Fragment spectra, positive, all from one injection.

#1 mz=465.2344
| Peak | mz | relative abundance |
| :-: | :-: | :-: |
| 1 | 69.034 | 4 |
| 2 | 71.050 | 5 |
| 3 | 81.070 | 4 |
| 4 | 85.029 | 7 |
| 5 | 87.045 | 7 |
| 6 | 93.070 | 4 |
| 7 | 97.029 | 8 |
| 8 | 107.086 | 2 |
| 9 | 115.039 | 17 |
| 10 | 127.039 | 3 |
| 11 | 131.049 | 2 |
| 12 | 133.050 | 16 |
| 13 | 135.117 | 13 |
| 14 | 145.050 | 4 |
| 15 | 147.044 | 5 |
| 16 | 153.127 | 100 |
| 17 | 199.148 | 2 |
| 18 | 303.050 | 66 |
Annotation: Composition C21H37O11+; not identified further. It comes off at 4.6 min.
Annotated peaks: 71.050 C4H7O+; 85.029 C4H5O2+; 87.045 C4H7O2+; 93.070 C7H9+; 97.029 C5H5O2+; 115.039 C5H7O3+; 133.050 C5H9O4+; 135.117 C10H15+; 147.044 C9H7O2+; 153.127 C10H17O+

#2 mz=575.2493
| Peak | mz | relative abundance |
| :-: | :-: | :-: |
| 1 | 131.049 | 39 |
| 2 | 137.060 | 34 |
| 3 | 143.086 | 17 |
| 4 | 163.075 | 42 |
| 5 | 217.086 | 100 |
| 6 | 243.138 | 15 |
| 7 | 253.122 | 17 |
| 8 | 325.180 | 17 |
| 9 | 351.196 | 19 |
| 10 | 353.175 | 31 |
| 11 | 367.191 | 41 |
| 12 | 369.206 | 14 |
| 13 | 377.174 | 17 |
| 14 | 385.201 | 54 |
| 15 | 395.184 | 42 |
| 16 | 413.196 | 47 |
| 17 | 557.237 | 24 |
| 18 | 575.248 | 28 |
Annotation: Composition C30H39O11+; not identified further. It comes off at 5.0 min.
Annotated peaks: 131.049 C9H7O+; 137.060 C8H9O2+; 143.086 C11H11+; 163.075 C10H11O2+; 217.086 C13H13O3+; 243.138 C16H19O2+; 253.122 C17H17O2+; 325.180 C21H25O3+; 351.196 C23H27O3+; 353.175 C22H25O4+; 367.191 C23H27O4+; 369.206 C23H29O4+; 377.174 C24H25O4+; 385.201 C23H29O5+; 395.184 C24H27O5+; 413.196 C24H29O6+; 557.237 C30H37O10+ (H2O lost); 575.248 precursor

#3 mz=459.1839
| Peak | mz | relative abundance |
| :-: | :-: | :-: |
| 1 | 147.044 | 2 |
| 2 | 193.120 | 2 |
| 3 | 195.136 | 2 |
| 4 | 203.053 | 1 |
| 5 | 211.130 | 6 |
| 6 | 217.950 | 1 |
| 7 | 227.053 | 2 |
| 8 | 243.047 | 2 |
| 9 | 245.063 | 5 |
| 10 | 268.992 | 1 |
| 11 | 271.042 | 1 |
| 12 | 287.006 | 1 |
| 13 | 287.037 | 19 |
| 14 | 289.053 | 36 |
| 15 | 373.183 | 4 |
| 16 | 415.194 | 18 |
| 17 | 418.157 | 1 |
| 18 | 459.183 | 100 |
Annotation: Likely formula C19H32O11 ([M+Na]+, ion C19H32NaO11+). It comes off at 3.9 min.
Annotated peaks: 147.044 C9H7O2+; 193.120 C10H18NaO2+; 195.136 C10H20NaO2+; 211.130 C10H20NaO3+; 227.053 C8H12NaO6+; 243.047 C8H12NaO7+; 245.063 C8H14NaO7+; 287.037 C9H12NaO9+; 289.053 C9H14NaO9+; 373.183 C16H30NaO8+ (C3H2O3 lost); 415.194 C18H32NaO9+ (CO2 lost); 459.183 precursor

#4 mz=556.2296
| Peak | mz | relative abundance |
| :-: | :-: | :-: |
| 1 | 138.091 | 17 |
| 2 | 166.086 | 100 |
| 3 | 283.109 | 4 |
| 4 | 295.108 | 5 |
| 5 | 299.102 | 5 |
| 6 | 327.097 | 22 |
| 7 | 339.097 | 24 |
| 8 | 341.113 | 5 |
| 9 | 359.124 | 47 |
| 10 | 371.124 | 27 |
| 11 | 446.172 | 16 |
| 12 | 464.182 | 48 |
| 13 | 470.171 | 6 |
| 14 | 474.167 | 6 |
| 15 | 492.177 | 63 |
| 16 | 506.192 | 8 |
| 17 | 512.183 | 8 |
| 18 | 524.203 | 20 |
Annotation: Likely formula C28H33N3O9 ([M+H]+, ion C28H34N3O9+). Likely class: Tetrapyrroles and derivatives. It comes off at 5.1 min.
Annotated peaks: 138.091 C8H12NO+; 166.086 C9H12NO2+; 283.109 C16H15N2O3+; 295.108 C17H15N2O3+; 299.102 C16H15N2O4+; 327.097 C17H15N2O5+; 339.097 C18H15N2O5+; 341.113 C18H17N2O5+; 359.124 C18H19N2O6+; 371.124 C19H19N2O6+; 446.172 C25H24N3O5+; 464.182 C25H26N3O6+ (C3H8O3 lost); 470.171 C27H24N3O5+ (CH10O4 lost); 474.167 C26H24N3O6+ (C2H10O3 lost); 492.177 C26H26N3O7+ (C2H8O2 lost); 506.192 C27H28N3O7+ (CH6O2 lost); 524.203 C27H30N3O8+ (CH4O lost)

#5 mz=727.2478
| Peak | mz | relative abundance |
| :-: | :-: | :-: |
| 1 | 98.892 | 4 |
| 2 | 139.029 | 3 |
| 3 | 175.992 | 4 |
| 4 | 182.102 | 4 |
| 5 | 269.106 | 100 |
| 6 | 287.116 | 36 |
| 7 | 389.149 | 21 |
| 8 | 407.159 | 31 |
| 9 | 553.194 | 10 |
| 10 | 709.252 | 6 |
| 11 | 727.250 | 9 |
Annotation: Unassigned. It comes off at 3.6 min.

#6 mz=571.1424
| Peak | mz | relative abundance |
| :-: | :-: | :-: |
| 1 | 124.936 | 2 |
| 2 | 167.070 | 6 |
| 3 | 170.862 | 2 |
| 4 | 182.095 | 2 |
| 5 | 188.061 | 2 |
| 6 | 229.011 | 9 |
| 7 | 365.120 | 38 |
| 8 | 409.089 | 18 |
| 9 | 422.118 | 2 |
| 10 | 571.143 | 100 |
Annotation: Likely formula C26H28O13 ([M+Na]+, ion C26H28NaO13+). Likely class: Coumarinolignans. It comes off at 4.8 min.
Annotated peaks: 167.070 C9H11O3+; 229.011 C10H6NaO5+; 365.120 C16H22NaO8+; 409.089 C20H18NaO8+; 571.143 precursor

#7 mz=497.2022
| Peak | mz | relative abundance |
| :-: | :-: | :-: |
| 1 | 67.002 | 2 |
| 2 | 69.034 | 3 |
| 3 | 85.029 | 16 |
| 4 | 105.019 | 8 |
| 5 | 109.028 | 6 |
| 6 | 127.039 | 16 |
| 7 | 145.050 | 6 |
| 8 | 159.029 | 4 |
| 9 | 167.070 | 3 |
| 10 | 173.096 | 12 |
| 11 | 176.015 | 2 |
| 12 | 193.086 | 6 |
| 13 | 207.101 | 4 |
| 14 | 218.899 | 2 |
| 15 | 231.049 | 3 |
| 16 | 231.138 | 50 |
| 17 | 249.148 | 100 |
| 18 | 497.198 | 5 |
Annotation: Composition C24H33O11+; not identified further. It comes off at 4.0 min.
Annotated peaks: 85.029 C4H5O2+; 105.019 C3H5O4+; 109.028 C6H5O2+; 127.039 C6H7O3+; 145.050 C6H9O4+; 173.096 C12H13O+; 193.086 C11H13O3+; 231.138 C15H19O2+; 249.148 C15H21O3+; 497.198 precursor

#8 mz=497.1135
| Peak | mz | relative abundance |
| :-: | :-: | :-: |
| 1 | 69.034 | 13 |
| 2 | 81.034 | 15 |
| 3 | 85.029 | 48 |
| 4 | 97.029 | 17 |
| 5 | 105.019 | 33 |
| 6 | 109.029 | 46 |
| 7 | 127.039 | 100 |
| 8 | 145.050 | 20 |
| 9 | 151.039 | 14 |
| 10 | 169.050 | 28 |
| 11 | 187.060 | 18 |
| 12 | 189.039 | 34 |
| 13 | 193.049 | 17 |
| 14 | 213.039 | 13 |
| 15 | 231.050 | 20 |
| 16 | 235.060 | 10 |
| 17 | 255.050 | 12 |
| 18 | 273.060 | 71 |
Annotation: Tentative composition C18H25O16+. It comes off at 5.5 min.
Annotated peaks: 69.034 C4H5O+; 81.034 C5H5O+; 85.029 C4H5O2+; 97.029 C5H5O2+; 105.019 C3H5O4+; 109.029 C6H5O2+; 127.039 C6H7O3+; 145.050 C6H9O4+; 151.039 C8H7O3+; 169.050 C8H9O4+; 187.060 C8H11O5+; 189.039 C7H9O6+; 193.049 C10H9O4+; 213.039 C9H9O6+; 231.050 C9H11O7+; 235.060 C12H11O5+; 255.050 C11H11O7+; 273.060 C11H13O8+

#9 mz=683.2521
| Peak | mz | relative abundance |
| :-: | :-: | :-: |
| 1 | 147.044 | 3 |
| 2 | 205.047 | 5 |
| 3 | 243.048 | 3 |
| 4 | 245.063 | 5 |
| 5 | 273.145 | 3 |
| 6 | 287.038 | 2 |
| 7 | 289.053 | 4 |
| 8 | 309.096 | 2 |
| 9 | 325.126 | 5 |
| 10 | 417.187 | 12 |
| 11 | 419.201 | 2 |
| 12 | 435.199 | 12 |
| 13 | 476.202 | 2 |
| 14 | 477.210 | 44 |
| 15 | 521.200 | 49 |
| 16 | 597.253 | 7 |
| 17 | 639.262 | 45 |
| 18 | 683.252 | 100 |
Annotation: Likely formula C30H44O16 ([M+Na]+, ion C30H44NaO16+). It comes off at 5.5 min.
Annotated peaks: 147.044 C9H7O2+; 205.047 C9H10NaO4+; 243.048 C8H12NaO7+; 245.063 C8H14NaO7+; 273.145 C15H22NaO3+; 287.038 C9H12NaO9+; 289.053 C9H14NaO9+; 325.126 C14H22NaO7+; 417.187 C21H30NaO7+; 435.199 C21H32NaO8+; 477.210 C23H34NaO9+; 521.200 C24H34NaO11+; 597.253 C27H42NaO13+ (C3H2O3 lost); 639.262 C29H44NaO14+ (CO2 lost); 683.252 precursor

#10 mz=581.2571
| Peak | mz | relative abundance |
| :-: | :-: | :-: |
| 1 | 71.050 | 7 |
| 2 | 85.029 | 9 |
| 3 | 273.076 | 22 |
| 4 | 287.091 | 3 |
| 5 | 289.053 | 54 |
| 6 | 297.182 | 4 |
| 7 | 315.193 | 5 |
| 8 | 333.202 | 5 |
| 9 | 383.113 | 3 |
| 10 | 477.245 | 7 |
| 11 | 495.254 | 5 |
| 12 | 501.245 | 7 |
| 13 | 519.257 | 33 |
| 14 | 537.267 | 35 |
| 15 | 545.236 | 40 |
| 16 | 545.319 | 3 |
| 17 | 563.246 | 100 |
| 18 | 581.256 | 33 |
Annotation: Likely formula C27H42O12 ([M+Na]+, ion C27H42NaO12+). It comes off at 4.7 min.
Annotated peaks: 71.050 C4H7O+; 85.029 C4H5O2+; 273.076 C15H13O5+; 289.053 C9H14NaO9+; 297.182 C18H26NaO2+; 315.193 C18H28NaO3+; 333.202 C18H30NaO4+; 477.245 C24H38NaO8+; 501.245 C26H38NaO8+ (CH4O4 lost); 519.257 C26H40NaO9+ (CH2O3 lost); 537.267 C26H42NaO10+ (CO2 lost); 563.246 C27H40NaO11+ (H2O lost); 581.256 precursor

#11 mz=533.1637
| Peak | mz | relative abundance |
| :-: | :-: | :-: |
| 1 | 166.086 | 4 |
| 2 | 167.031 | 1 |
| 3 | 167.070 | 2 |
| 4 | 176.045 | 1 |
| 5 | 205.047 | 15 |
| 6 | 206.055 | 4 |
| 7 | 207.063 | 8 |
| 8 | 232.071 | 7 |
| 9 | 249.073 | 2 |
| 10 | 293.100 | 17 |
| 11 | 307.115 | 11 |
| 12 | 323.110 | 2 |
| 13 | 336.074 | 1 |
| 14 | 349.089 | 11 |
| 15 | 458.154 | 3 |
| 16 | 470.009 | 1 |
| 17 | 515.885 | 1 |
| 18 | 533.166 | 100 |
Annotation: Likely formula C24H30O12 ([M+Na]+, ion C24H30NaO12+). It comes off at 4.7 min.
Annotated peaks: 167.031 C6H8NaO4+; 167.070 C9H11O3+; 205.047 C9H10NaO4+; 206.055 C9H11NaO4+•; 207.063 C9H12NaO4+; 232.071 C11H13NaO4+•; 249.073 C11H14NaO5+; 293.100 C13H18NaO6+; 307.115 C14H20NaO6+; 323.110 C14H20NaO7+; 349.089 C15H18NaO8+; 458.154 C22H27NaO9+•; 533.166 precursor

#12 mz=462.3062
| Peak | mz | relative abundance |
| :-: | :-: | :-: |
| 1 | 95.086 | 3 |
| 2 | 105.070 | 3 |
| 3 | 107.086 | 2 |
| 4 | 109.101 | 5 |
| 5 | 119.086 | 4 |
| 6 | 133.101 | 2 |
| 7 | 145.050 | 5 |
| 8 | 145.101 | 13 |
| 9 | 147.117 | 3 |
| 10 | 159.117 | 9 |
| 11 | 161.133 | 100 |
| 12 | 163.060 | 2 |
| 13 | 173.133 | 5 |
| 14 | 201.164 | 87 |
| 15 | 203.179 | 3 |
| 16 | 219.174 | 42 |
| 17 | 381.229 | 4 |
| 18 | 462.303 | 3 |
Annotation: Likely formula C23H40O8 ([M+NH4]+, ion C23H44NO8+). Likely class: Prenol lipids. It comes off at 4.1 min.
Annotated peaks: 109.101 C8H13+; 145.050 C6H9O4+; 145.101 C11H13+; 159.117 C12H15+; 161.133 C12H17+; 173.133 C13H17+; 201.164 C15H21+; 219.174 C15H23O+; 462.303 precursor

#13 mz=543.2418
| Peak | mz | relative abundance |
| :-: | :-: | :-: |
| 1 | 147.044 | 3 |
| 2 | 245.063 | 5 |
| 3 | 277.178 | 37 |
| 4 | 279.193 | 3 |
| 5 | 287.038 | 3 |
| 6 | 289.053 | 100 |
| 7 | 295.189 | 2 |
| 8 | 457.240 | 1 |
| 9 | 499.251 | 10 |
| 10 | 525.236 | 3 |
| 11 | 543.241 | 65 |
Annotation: Likely formula C24H40O12 ([M+Na]+, ion C24H40NaO12+). It comes off at 4.5 min.
Annotated peaks: 245.063 C8H14NaO7+; 277.178 C15H26NaO3+; 289.053 C9H14NaO9+; 499.251 C23H40NaO10+ (CO2 lost); 543.241 precursor

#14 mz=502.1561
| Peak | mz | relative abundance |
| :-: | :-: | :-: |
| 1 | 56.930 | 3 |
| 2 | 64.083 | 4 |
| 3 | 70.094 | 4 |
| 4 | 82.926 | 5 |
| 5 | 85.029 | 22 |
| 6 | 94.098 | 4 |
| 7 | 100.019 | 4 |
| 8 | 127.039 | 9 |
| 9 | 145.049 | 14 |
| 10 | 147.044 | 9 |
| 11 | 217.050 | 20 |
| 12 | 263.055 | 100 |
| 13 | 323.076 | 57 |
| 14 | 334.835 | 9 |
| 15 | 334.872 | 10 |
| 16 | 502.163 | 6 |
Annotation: Likely formula C21H24O13 ([M+NH4]+, ion C21H28NO13+). Likely class: Organooxygen compounds. It comes off at 3.5 min.
Chance of each structure for C21H24O13 [M+NH4]+: O=C1CC(c2ccc(O)cc2)C2(O1)C(=O)OC1C(OC3OC(CO)C(O)C(O)C3O)COC12O (7%); O=C1CC(c2ccc(O)cc2)C2(O1)C(=O)OC1C(O)COC12OC1OC(CO)C(O)C(O)C1O (4%); other (89%)
Annotated peaks: 85.029 C4H5O2+; 127.039 C6H7O3+; 145.049 C6H9O4+; 147.044 C9H7O2+; 217.050 C12H9O4+; 263.055 C13H11O6+; 323.076 C15H15O8+

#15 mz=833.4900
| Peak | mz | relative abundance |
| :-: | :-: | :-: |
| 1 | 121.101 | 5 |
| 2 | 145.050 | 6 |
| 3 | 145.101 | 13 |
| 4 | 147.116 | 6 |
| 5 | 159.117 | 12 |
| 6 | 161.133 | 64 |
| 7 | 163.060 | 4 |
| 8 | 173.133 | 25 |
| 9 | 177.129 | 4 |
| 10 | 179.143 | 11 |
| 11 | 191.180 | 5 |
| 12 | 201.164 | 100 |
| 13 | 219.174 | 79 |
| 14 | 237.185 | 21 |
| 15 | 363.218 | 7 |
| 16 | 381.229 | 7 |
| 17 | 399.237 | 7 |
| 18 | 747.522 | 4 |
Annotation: Composition C42H73O16+; not identified further. Likely class: Prenol lipids. It comes off at 4.2 min.
Annotated peaks: 121.101 C9H13+; 145.050 C6H9O4+; 145.101 C11H13+; 147.116 C11H15+; 159.117 C12H15+; 161.133 C12H17+; 163.060 C6H11O5+; 173.133 C13H17+; 179.143 C12H19O+; 191.180 C14H23+; 201.164 C15H21+; 219.174 C15H23O+; 237.185 C15H25O2+; 363.218 C21H31O5+; 381.229 C21H33O6+; 399.237 C21H35O7+

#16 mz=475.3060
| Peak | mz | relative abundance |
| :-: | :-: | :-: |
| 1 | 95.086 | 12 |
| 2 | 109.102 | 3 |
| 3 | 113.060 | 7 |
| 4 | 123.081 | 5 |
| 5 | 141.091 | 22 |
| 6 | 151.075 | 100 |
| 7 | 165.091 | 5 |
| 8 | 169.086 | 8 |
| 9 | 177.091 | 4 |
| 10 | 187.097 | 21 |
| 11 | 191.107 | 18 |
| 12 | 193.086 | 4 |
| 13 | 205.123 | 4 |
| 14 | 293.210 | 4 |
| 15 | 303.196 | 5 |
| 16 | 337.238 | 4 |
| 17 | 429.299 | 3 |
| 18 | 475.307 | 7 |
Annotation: Composition C28H43O6+; not identified further. It comes off at 5.4 min.
Annotated peaks: 95.086 C7H11+; 113.060 C6H9O2+; 123.081 C8H11O+; 141.091 C8H13O2+; 151.075 C9H11O2+; 165.091 C10H13O2+; 169.086 C9H13O3+; 177.091 C11H13O2+; 187.097 C9H15O4+; 191.107 C12H15O2+; 193.086 C11H13O3+; 205.123 C13H17O2+; 303.196 C19H27O3+; 475.307 precursor

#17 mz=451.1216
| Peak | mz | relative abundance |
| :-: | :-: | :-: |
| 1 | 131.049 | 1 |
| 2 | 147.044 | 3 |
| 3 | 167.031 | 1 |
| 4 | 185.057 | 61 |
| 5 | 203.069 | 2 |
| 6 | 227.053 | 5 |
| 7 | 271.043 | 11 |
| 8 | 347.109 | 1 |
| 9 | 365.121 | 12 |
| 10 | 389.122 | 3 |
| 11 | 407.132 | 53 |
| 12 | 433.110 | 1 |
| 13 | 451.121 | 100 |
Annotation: Likely formula C19H24O11 ([M+Na]+, ion C19H24NaO11+). It comes off at 4.1 min.
Chance of each structure for C19H24O11 [M+Na]+: COc1cc(C=CCO)ccc1OC1OC(COC(=O)CC(=O)O)C(O)C(O)C1O (in silico) (13%); other (87%)
Annotated peaks: 147.044 C9H7O2+; 185.057 C10H10NaO2+; 227.053 C8H12NaO6+; 271.043 C9H12NaO8+; 365.121 C16H22NaO8+ (C3H2O3 lost); 389.122 C18H22NaO8+ (CH2O3 lost); 407.132 C18H24NaO9+ (CO2 lost); 451.121 precursor

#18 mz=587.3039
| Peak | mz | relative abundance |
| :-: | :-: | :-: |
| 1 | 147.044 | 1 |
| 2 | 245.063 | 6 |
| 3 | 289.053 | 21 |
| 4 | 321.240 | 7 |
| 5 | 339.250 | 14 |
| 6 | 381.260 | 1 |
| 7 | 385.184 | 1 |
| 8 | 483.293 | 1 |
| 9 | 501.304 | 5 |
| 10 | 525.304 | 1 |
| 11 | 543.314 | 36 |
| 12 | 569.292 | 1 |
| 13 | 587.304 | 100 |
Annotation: Likely formula C27H48O12 ([M+Na]+, ion C27H48NaO12+). It comes off at 5.6 min.
Annotated peaks: 245.063 C8H14NaO7+; 289.053 C9H14NaO9+; 321.240 C18H34NaO3+; 339.250 C18H36NaO4+; 501.304 C24H46NaO9+ (C3H2O3 lost); 543.314 C26H48NaO10+ (CO2 lost); 587.304 precursor

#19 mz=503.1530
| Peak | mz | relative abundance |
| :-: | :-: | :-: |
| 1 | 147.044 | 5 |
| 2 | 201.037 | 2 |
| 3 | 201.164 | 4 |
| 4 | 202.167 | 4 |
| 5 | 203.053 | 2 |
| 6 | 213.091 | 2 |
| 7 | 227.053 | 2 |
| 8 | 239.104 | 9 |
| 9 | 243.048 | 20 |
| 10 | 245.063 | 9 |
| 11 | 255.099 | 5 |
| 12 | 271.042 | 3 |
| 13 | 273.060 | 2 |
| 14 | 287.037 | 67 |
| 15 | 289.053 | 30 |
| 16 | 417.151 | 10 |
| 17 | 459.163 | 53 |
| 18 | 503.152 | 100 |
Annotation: Likely formula C23H28O11 ([M+Na]+, ion C23H28NaO11+). It comes off at 5.4 min.
Annotated peaks: 147.044 C9H7O2+; 201.164 C15H21+; 239.104 C14H16NaO2+; 243.048 C8H12NaO7+; 245.063 C8H14NaO7+; 255.099 C14H16NaO3+; 271.042 C9H12NaO8+; 287.037 C9H12NaO9+; 289.053 C9H14NaO9+; 417.151 C20H26NaO8+ (C3H2O3 lost); 459.163 C22H28NaO9+ (CO2 lost); 503.152 precursor

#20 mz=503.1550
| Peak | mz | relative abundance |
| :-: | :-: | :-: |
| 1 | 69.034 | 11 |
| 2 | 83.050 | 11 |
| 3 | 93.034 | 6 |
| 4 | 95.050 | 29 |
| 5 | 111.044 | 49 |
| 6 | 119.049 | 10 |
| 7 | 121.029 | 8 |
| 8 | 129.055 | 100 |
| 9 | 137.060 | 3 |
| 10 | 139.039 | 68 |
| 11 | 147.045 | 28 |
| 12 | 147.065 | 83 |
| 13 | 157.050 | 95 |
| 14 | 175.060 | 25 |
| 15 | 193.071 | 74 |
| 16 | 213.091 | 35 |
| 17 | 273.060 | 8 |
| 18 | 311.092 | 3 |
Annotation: Composition C25H27O11+; not identified further. It comes off at 4.3 min.
Annotated peaks: 69.034 C4H5O+; 83.050 C5H7O+; 93.034 C6H5O+; 95.050 C6H7O+; 111.044 C6H7O2+; 119.049 C8H7O+; 121.029 C7H5O2+; 129.055 C6H9O3+; 139.039 C7H7O3+; 147.045 C9H7O2+; 147.065 C6H11O4+; 157.050 C7H9O4+; 175.060 C7H11O5+; 193.071 C7H13O6+; 213.091 C14H13O2+; 273.060 C11H13O8+

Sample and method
Organism or sample type: Cirsium pitcheri
Acquired on: Orbitrap Fusion
Study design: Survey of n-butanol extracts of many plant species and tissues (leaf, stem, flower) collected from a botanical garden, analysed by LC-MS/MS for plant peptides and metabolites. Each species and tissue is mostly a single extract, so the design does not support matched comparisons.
Setting: botanical garden, adult live plants
Material: leaf
Dataset: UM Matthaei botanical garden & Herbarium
